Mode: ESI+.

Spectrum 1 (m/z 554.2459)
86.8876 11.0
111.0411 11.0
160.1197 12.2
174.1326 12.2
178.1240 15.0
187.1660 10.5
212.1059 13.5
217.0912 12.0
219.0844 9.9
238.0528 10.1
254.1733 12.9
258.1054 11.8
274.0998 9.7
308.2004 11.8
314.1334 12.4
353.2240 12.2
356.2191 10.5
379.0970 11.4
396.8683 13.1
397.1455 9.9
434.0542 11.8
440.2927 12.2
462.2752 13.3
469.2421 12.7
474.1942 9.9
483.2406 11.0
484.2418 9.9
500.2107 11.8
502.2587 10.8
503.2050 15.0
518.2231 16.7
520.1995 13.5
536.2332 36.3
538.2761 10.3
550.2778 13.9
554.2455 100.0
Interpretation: Level 4: C26H29F2N9O3 | [M+H]+. RT = 262 s.
Assigned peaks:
  160.1197: C5H14N5O+
  178.1240: C8H17FNO2+
  187.1660: C7H19N6+
  219.0844: C13H11F2N+•
  379.0970: C18H12FN6O3+
  469.2421: C24H29F2N7O+•
  483.2406: C24H29F2N8O+
  484.2418: C25H30F2N6O2+•
  500.2107: C26H24F2N9+
  503.2050: C26H26FN7O3+•
  518.2231: C26H26F2N9O+
  520.1995: C25H24F2N9O2+
  536.2332: C26H28F2N9O2+
  554.2455: precursor

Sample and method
Species: Mus musculus
Acquired on: maXis
Preparation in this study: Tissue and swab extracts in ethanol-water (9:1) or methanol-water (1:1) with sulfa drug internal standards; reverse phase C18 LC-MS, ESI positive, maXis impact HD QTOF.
Sex: female
Genotype: germ free
Method: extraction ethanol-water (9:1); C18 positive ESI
Extract: ethanol-water (9:1)
Health: healthy
Title: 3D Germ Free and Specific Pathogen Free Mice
Tags: mouse
